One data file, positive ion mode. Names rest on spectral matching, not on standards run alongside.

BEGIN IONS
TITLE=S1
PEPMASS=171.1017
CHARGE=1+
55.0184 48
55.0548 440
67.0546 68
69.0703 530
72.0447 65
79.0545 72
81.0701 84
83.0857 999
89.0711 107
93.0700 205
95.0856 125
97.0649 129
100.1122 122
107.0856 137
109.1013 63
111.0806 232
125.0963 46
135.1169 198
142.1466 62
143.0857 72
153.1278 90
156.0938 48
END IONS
The ion is C9H15O3+. Estimated probability 1.00. RT = 199 s.
Fragment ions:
125.0963 C8H13O+ (CH2O2 lost)
111.0806 C7H11O+ (C2H4O2 lost)
109.1013 C8H13+ (CH2O3 lost)
107.0856 C8H11+ (CH2O2 + H2O lost)
97.0649 C6H9O+ (C3H6O2 lost)
95.0856 C7H11+ (C2H4O3 lost)
93.0700 C7H9+ (C2H6O3 lost)
83.0857 C6H11+ (C3H4O3 lost)
81.0701 C6H9+ (C3H6O3 lost)
79.0545 C6H7+ (C3H8O3 lost)
69.0703 C5H9+
67.0546 C5H7+
55.0548 C4H7+
55.0184 C3H3O+

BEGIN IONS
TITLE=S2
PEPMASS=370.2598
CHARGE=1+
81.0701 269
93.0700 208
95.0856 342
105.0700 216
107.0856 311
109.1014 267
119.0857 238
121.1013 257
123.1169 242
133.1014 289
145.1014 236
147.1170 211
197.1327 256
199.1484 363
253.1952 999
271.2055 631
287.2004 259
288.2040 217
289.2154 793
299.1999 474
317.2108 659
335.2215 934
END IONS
Likely formula C20H32O5 ([M+NH4]+, ion C20H36NO5+). Estimated probability 0.92. RT = 197 s.
Fragment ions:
335.2215 C20H31O4+ (H2O + NH3 lost)
317.2108 C20H29O3+ (2 H2O + NH3 lost)
299.1999 C20H27O2+ (H9NO3 lost)
289.2154 C19H29O2+ (CH7NO3 lost)
287.2004 C19H27O2+ (CH9NO3 lost)
271.2055 C19H27O+ (CH9NO4 lost)
253.1952 C19H25+
199.1484 C15H19+
197.1327 C15H17+
119.0857 C9H11+
109.1014 C8H13+
107.0856 C8H11+
105.0700 C8H9+
95.0856 C7H11+
93.0700 C7H9+
81.0701 C6H9+

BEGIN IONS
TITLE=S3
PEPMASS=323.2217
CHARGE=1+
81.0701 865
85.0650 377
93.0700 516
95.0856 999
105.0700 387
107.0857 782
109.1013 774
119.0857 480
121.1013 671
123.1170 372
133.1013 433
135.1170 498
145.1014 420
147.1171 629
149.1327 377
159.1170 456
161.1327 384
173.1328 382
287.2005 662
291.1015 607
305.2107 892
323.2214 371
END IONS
The ion is C19H31O4+. Estimated probability 0.99. RT = 198 s.
Fragment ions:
323.2214 C19H31O4+ precursor
305.2107 C19H29O3+ (H2O lost)
287.2005 C19H27O2+ (2 H2O lost)
161.1327 C12H17+
149.1327 C11H17+
119.0857 C9H11+
109.1013 C8H13+
107.0857 C8H11+
105.0700 C8H9+
95.0856 C7H11+
93.0700 C7H9+
85.0650 C5H9O+
81.0701 C6H9+

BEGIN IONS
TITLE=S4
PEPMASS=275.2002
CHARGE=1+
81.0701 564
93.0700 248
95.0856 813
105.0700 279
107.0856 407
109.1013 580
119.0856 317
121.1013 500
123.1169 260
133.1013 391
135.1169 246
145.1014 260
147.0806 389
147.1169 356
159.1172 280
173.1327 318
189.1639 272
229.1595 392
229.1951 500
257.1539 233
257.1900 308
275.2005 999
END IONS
The ion is C18H27O2+. Estimated probability 1.00. RT = 204 s.
Fragment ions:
275.2005 C18H27O2+ precursor
257.1900 C18H25O+ (H2O lost)
229.1951 C17H25+ (CH2O2 lost)
229.1595 C16H21O+ (C2H6O lost)
189.1639 C14H21+ (C4H6O2 lost)
147.0806 C10H11O+
119.0856 C9H11+
109.1013 C8H13+
107.0856 C8H11+
105.0700 C8H9+
95.0856 C7H11+
93.0700 C7H9+
81.0701 C6H9+

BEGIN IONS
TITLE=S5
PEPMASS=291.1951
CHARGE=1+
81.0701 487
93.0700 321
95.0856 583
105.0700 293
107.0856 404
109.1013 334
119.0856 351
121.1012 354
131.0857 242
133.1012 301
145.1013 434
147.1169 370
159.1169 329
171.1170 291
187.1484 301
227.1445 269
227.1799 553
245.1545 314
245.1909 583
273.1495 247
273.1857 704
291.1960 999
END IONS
The ion is C18H27O3+. Estimated probability 1.00. RT = 180 s.
Fragment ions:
291.1960 C18H27O3+ precursor
273.1857 C18H25O2+ (H2O lost)
245.1909 C17H25O+ (CH2O2 lost)
245.1545 C16H21O2+ (C2H6O lost)
227.1799 C17H23+ (CH2O2 + H2O lost)
187.1484 C14H19+
171.1170 C13H15+
119.0856 C9H11+
109.1013 C8H13+
107.0856 C8H11+
105.0700 C8H9+
95.0856 C7H11+
93.0700 C7H9+
81.0701 C6H9+

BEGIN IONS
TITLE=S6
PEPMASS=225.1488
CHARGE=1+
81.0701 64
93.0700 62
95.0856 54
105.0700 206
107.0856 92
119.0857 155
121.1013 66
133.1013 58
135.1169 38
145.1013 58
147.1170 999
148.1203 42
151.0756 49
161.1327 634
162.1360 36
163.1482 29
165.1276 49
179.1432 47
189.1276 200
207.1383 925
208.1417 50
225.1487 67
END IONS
Likely formula C13H20O3 ([M+H]+, ion C13H21O3+). Estimated probability 0.72. RT = 197 s.
Fragment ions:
225.1487 C13H21O3+ precursor
207.1383 C13H19O2+ (H2O lost)
189.1276 C13H17O+ (2 H2O lost)
179.1432 C12H19O+ (CH2O2 lost)
165.1276 C11H17O+ (C2H4O2 lost)
161.1327 C12H17+ (CH2O2 + H2O lost)
151.0756 C9H11O2+ (C4H10O lost)
119.0857 C9H11+
107.0856 C8H11+
105.0700 C8H9+
95.0856 C7H11+
93.0700 C7H9+
81.0701 C6H9+

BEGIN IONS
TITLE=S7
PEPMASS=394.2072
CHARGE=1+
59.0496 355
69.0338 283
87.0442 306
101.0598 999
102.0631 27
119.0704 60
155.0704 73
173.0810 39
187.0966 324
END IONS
Tentative composition C17H32NO9+. Estimated probability 0.57. RT = 182 s.
Fragment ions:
187.0966 C9H15O4+
155.0704 C8H11O3+
119.0704 C5H11O3+
101.0598 C5H9O2+
87.0442 C4H7O2+
69.0338 C4H5O+
59.0496 C3H7O+
Ranked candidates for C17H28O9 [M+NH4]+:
13% COC(=O)CC(C)OC(=O)CC(C)OC(=O)CC(C)OC(=O)CC(C)O (in silico)
87% other

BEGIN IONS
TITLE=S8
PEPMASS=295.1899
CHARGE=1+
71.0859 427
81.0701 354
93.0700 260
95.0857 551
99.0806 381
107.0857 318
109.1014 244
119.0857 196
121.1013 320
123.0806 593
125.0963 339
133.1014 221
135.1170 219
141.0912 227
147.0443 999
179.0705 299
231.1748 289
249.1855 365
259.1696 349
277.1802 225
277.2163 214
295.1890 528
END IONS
The ion is C17H27O4+. Estimated probability 0.98. RT = 200 s.
Fragment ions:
295.1890 C17H27O4+ precursor
277.1802 C17H25O3+ (H2O lost)
259.1696 C17H23O2+ (2 H2O lost)
249.1855 C16H25O2+ (CH2O2 lost)
231.1748 C16H23O+ (CH2O2 + H2O lost)
179.0705 C10H11O3+
147.0443 C9H7O2+
141.0912 C8H13O2+
125.0963 C8H13O+
123.0806 C8H11O+
119.0857 C9H11+
109.1014 C8H13+
107.0857 C8H11+
99.0806 C6H11O+
95.0857 C7H11+
93.0700 C7H9+
81.0701 C6H9+
71.0859 C5H11+

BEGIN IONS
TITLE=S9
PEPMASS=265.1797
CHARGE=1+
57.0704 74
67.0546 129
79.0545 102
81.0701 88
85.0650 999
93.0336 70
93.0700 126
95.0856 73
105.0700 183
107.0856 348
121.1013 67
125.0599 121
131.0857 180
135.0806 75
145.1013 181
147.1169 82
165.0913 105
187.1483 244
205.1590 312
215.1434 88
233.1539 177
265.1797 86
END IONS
The ion is C16H25O3+. Estimated probability 1.00. RT = 201 s.
Fragment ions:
265.1797 C16H25O3+ precursor
233.1539 C15H21O2+ (CH4O lost)
215.1434 C15H19O+ (CH6O2 lost)
205.1590 C14H21O+ (C2H4O2 lost)
187.1483 C14H19+ (C2H6O3 lost)
165.0913 C10H13O2+
135.0806 C9H11O+
125.0599 C7H9O2+
107.0856 C8H11+
105.0700 C8H9+
95.0856 C7H11+
93.0700 C7H9+
93.0336 C6H5O+
85.0650 C5H9O+
81.0701 C6H9+
79.0545 C6H7+
67.0546 C5H7+
57.0704 C4H9+

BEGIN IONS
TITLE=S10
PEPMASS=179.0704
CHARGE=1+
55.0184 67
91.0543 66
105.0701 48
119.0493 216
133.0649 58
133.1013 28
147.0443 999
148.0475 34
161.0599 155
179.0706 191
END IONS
C10H10O3, seen as [M+H]+. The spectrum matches Coniferyl aldehyde, COc1cc(C=CC=O)ccc1O (MSI level 2). RT = 208 s.
Fragment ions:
179.0706 C10H11O3+ precursor
161.0599 C10H9O2+ (H2O lost)
147.0443 C9H7O2+ coumaroyl acylium
133.0649 C9H9O+ (CH2O2 lost)
119.0493 C8H7O+ (C2H4O2 lost)
105.0701 C8H9+ (C2H2O3 lost)
91.0543 C7H7+ benzyl/tropylium
55.0184 C3H3O+

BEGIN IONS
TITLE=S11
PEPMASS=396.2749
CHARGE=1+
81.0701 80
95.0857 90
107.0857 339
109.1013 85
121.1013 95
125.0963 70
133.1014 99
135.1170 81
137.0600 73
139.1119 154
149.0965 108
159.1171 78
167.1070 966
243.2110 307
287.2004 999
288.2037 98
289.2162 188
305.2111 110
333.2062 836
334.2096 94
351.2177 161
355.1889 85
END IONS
Likely formula C22H34O5 ([M+NH4]+, ion C22H38NO5+). Estimated probability 0.96. RT = 207 s.
Fragment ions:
351.2177 C20H31O5+ (C2H7N lost)
333.2062 C20H29O4+ (C2H9NO lost)
305.2111 C19H29O3+ (C3H9NO2 lost)
289.2162 C19H29O2+
287.2004 C19H27O2+
243.2110 C18H27+
167.1070 C10H15O2+
149.0965 C10H13O+
139.1119 C9H15O+
137.0600 C8H9O2+
125.0963 C8H13O+
109.1013 C8H13+
107.0857 C8H11+
95.0857 C7H11+
81.0701 C6H9+

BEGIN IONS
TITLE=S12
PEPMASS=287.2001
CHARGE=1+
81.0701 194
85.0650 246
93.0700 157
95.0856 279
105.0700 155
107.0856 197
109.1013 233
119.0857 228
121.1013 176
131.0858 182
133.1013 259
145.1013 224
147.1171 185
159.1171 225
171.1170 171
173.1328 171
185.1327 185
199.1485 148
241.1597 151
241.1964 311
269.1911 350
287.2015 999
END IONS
The ion is C19H27O2+. Estimated probability 1.00. Co-elutes with S11, which gives this ion as a fragment: possibly formed in the source. RT = 208 s.
Fragment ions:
287.2015 C19H27O2+ precursor
269.1911 C19H25O+ (H2O lost)
241.1964 C18H25+ (CH2O2 lost)
241.1597 C17H21O+ (C2H6O lost)
199.1485 C15H19+ (C4H8O2 lost)
185.1327 C14H17+
171.1170 C13H15+
119.0857 C9H11+
109.1013 C8H13+
107.0856 C8H11+
105.0700 C8H9+
95.0856 C7H11+
93.0700 C7H9+
85.0650 C5H9O+
81.0701 C6H9+

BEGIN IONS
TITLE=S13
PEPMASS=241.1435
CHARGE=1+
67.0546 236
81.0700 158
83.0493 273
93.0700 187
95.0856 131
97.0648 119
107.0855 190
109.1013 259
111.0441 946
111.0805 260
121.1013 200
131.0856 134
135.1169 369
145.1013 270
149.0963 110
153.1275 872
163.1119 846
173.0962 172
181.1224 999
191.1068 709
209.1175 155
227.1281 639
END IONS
The ion is C13H21O4+. Estimated probability 0.99. RT = 183 s.
Fragment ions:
227.1281 C12H19O4+ (CH2 lost)
209.1175 C12H17O3+ (CH4O lost)
191.1068 C12H15O2+ (CH6O2 lost)
181.1224 C11H17O2+ (C2H4O2 lost)
173.0962 C12H13O+ (CH8O3 lost)
163.1119 C11H15O+ (C2H6O3 lost)
153.1275 C10H17O+ (C3H4O3 lost)
149.0963 C10H13O+ (C3H8O3 lost)
111.0805 C7H11O+
111.0441 C6H7O2+
109.1013 C8H13+
107.0855 C8H11+
97.0648 C6H9O+
95.0856 C7H11+
93.0700 C7H9+
83.0493 C5H7O+
81.0700 C6H9+
67.0546 C5H7+

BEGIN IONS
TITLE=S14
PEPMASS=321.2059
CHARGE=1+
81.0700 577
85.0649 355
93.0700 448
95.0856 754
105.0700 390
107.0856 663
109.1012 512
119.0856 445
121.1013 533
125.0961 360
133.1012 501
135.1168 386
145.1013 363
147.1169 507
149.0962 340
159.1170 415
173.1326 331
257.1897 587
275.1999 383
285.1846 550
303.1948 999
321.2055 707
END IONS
The ion is C19H29O4+. Estimated probability 1.00. RT = 183 s.
Fragment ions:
321.2055 C19H29O4+ precursor
303.1948 C19H27O3+ (H2O lost)
285.1846 C19H25O2+ (2 H2O lost)
275.1999 C18H27O2+ (CH2O2 lost)
257.1897 C18H25O+ (CH2O2 + H2O lost)
149.0962 C10H13O+
125.0961 C8H13O+
119.0856 C9H11+
109.1012 C8H13+
107.0856 C8H11+
105.0700 C8H9+
95.0856 C7H11+
93.0700 C7H9+
85.0649 C5H9O+
81.0700 C6H9+

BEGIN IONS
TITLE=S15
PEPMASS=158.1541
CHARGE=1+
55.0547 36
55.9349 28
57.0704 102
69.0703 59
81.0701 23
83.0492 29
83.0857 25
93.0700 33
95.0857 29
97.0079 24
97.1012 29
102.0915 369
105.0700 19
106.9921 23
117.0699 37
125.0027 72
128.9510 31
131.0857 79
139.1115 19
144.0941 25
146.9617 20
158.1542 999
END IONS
Likely formula C9H19NO ([M+H]+, ion C9H20NO+). Estimated probability 0.94. RT = 198 s.
Fragment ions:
158.1542 C9H20NO+ precursor
102.0915 C5H12NO+ (C4H8 lost)
97.1012 C7H13+ (C2H7NO lost)
95.0857 C7H11+ (C2H9NO lost)
83.0857 C6H11+ (C3H9NO lost)
83.0492 C5H7O+ (C4H13N lost)
81.0701 C6H9+ (C3H11NO lost)
69.0703 C5H9+ (C4H11NO lost)
57.0704 C4H9+
55.0547 C4H7+

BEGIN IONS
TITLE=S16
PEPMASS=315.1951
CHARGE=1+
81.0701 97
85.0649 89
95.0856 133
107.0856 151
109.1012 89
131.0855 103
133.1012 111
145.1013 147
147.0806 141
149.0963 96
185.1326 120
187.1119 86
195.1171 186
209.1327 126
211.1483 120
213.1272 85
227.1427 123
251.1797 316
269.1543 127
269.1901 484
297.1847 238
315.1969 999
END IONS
The ion is C20H27O3+. Estimated probability 1.00. RT = 178 s.
Fragment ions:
315.1969 C20H27O3+ precursor
297.1847 C20H25O2+ (H2O lost)
269.1901 C19H25O+ (CH2O2 lost)
269.1543 C18H21O2+ (C2H6O lost)
251.1797 C19H23+ (CH2O2 + H2O lost)
227.1427 C16H19O+ (C4H8O2 lost)
213.1272 C15H17O+
211.1483 C16H19+
209.1327 C16H17+
195.1171 C15H15+
187.1119 C13H15O+
185.1326 C14H17+
149.0963 C10H13O+
147.0806 C10H11O+
109.1012 C8H13+
107.0856 C8H11+
95.0856 C7H11+
85.0649 C5H9O+
81.0701 C6H9+

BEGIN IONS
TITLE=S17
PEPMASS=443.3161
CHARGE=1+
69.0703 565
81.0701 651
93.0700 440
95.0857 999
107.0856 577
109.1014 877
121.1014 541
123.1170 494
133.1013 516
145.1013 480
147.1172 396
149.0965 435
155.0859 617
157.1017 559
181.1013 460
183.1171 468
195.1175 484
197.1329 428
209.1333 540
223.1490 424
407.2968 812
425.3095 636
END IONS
Tentative composition C28H43O4+. Estimated probability 0.88. RT = 199 s.
Fragment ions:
407.2968 C28H39O2+ (2 H2O lost)
223.1490 C17H19+
209.1333 C16H17+
197.1329 C15H17+
195.1175 C15H15+
183.1171 C14H15+
181.1013 C14H13+
157.1017 C12H13+
155.0859 C12H11+
149.0965 C10H13O+
109.1014 C8H13+
107.0856 C8H11+
95.0857 C7H11+
93.0700 C7H9+
81.0701 C6H9+
69.0703 C5H9+

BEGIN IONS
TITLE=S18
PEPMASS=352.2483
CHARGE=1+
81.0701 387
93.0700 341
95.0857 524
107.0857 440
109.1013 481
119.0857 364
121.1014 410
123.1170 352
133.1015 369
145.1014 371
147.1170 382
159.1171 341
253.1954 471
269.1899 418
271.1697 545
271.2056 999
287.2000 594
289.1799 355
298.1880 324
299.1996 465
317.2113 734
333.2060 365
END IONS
Likely formula C20H30O4 ([M+NH4]+, ion C20H34NO4+). Estimated probability 0.96. RT = 190 s.
Fragment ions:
317.2113 C20H29O3+ (H2O + NH3 lost)
299.1996 C20H27O2+ (2 H2O + NH3 lost)
289.1799 C18H25O3+ (C2H9NO lost)
287.2000 C19H27O2+ (CH7NO2 lost)
271.2056 C19H27O+ (CH7NO3 lost)
271.1697 C18H23O2+ (C2H11NO2 lost)
269.1899 C19H25O+ (CH9NO3 lost)
253.1954 C19H25+ (CH9NO4 lost)
119.0857 C9H11+
109.1013 C8H13+
107.0857 C8H11+
95.0857 C7H11+
93.0700 C7H9+
81.0701 C6H9+

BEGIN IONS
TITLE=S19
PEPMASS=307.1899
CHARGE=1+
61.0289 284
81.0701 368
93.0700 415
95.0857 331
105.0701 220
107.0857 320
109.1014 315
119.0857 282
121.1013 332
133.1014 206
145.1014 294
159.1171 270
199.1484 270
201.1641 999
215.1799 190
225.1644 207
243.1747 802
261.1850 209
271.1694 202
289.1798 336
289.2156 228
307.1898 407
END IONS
The ion is C18H27O4+. Estimated probability 1.00. RT = 191 s.
Fragment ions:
307.1898 C18H27O4+ precursor
289.1798 C18H25O3+ (H2O lost)
271.1694 C18H23O2+ (2 H2O lost)
261.1850 C17H25O2+ (CH2O2 lost)
243.1747 C17H23O+ (CH2O2 + H2O lost)
225.1644 C17H21+ (CH6O4 lost)
215.1799 C16H23+ (C2H4O4 lost)
201.1641 C15H21+
199.1484 C15H19+
119.0857 C9H11+
109.1014 C8H13+
107.0857 C8H11+
105.0701 C8H9+
95.0857 C7H11+
93.0700 C7H9+
81.0701 C6H9+
61.0289 C2H5O2+

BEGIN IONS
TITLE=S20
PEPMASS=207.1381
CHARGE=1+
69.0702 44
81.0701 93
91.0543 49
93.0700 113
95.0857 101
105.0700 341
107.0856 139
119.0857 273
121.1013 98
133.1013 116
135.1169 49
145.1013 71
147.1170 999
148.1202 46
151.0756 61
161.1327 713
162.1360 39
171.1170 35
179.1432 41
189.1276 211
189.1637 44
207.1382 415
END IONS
The ion is C13H19O2+. Estimated probability 1.00. RT = 197 s.
Fragment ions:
207.1382 C13H19O2+ precursor
189.1276 C13H17O+ (H2O lost)
179.1432 C12H19O+ (CO lost)
161.1327 C12H17+ (CH2O2 lost)
151.0756 C9H11O2+ (C4H8 lost)
119.0857 C9H11+ (C4H8O2 lost)
107.0856 C8H11+
105.0700 C8H9+
95.0857 C7H11+
93.0700 C7H9+
91.0543 C7H7+
81.0701 C6H9+
69.0702 C5H9+

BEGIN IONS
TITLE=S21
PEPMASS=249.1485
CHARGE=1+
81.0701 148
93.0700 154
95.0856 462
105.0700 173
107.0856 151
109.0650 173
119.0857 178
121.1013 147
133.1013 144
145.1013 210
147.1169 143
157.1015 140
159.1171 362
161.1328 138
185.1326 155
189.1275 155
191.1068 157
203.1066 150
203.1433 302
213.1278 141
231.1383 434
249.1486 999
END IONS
The ion is C15H21O3+. Estimated probability 1.00. RT = 180 s.
Fragment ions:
249.1486 C15H21O3+ precursor
231.1383 C15H19O2+ (H2O lost)
213.1278 C15H17O+ (2 H2O lost)
203.1433 C14H19O+ (CH2O2 lost)
203.1066 C13H15O2+ (C2H6O lost)
191.1068 C12H15O2+ (C3H6O lost)
189.1275 C13H17O+ (C2H4O2 lost)
185.1326 C14H17+ (CH2O2 + H2O lost)
161.1328 C12H17+ (C3H4O3 lost)
157.1015 C12H13+ (C3H8O3 lost)
119.0857 C9H11+
109.0650 C7H9O+
107.0856 C8H11+
105.0700 C8H9+
95.0856 C7H11+
93.0700 C7H9+
81.0701 C6H9+

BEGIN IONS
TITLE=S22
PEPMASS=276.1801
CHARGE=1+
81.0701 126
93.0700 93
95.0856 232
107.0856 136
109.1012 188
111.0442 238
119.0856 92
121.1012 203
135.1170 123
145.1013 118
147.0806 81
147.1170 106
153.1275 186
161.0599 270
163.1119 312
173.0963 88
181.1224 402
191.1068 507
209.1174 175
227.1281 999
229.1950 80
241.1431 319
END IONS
Likely formula C13H22O5 ([M+NH4]+, ion C13H26NO5+). Estimated probability 0.96. RT = 184 s.
Fragment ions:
241.1431 C13H21O4+ (H2O + NH3 lost)
227.1281 C12H19O4+ (CH7NO lost)
209.1174 C12H17O3+ (CH9NO2 lost)
191.1068 C12H15O2+ (CH11NO3 lost)
181.1224 C11H17O2+ (C2H9NO3 lost)
173.0963 C12H13O+
163.1119 C11H15O+
153.1275 C10H17O+
147.0806 C10H11O+
119.0856 C9H11+
111.0442 C6H7O2+
109.1012 C8H13+
107.0856 C8H11+
95.0856 C7H11+
93.0700 C7H9+
81.0701 C6H9+

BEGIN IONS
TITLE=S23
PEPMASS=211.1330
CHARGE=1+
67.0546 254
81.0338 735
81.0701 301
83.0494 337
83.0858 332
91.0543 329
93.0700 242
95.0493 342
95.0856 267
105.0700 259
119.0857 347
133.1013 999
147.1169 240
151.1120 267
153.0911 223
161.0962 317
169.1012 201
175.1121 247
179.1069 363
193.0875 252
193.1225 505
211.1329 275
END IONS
The ion is C12H19O3+. Estimated probability 1.00. RT = 196 s.
Fragment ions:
211.1329 C12H19O3+ precursor
193.1225 C12H17O2+ (H2O lost)
179.1069 C11H15O2+ (CH4O lost)
175.1121 C12H15O+ (2 H2O lost)
161.0962 C11H13O+ (CH6O2 lost)
153.0911 C9H13O2+ (C3H6O lost)
151.1120 C10H15O+ (C2H4O2 lost)
119.0857 C9H11+ (C3H8O3 lost)
105.0700 C8H9+
95.0856 C7H11+
95.0493 C6H7O+
93.0700 C7H9+
91.0543 C7H7+
83.0858 C6H11+
83.0494 C5H7O+
81.0701 C6H9+
81.0338 C5H5O+
67.0546 C5H7+

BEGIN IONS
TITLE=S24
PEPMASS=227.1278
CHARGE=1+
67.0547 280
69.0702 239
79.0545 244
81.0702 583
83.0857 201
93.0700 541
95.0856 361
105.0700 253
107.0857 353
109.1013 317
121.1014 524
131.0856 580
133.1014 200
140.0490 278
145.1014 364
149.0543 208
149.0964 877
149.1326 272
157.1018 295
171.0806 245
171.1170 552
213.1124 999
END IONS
Likely formula C12H18O4 ([M+H]+, ion C12H19O4+). Estimated probability 0.91. RT = 187 s.
Fragment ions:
213.1124 C11H17O4+ (CH2 lost)
149.1326 C11H17+ (CH2O4 lost)
149.0964 C10H13O+ (C2H6O3 lost)
109.1013 C8H13+
107.0857 C8H11+
105.0700 C8H9+
95.0856 C7H11+
93.0700 C7H9+
83.0857 C6H11+
81.0702 C6H9+
79.0545 C6H7+
69.0702 C5H9+
67.0547 C5H7+

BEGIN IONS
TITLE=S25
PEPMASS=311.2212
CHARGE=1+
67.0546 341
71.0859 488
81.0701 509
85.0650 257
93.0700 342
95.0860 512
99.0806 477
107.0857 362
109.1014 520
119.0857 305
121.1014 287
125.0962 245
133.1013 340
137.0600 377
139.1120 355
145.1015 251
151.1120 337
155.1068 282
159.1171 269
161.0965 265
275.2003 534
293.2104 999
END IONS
The ion is C18H31O4+. Estimated probability 1.00. RT = 196 s.
Fragment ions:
293.2104 C18H29O3+ (H2O lost)
275.2003 C18H27O2+ (2 H2O lost)
161.0965 C11H13O+
155.1068 C9H15O2+
151.1120 C10H15O+
139.1120 C9H15O+
137.0600 C8H9O2+
125.0962 C8H13O+
119.0857 C9H11+
109.1014 C8H13+
107.0857 C8H11+
99.0806 C6H11O+
95.0860 C7H11+
93.0700 C7H9+
85.0650 C5H9O+
81.0701 C6H9+
71.0859 C5H11+
67.0546 C5H7+

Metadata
Source given for the study: environmental samples
MS platform: Q Exactive
Preparation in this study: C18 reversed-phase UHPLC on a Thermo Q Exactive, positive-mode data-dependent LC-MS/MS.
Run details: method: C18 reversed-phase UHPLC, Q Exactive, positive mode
Data set: EMP 500 Metabolomics
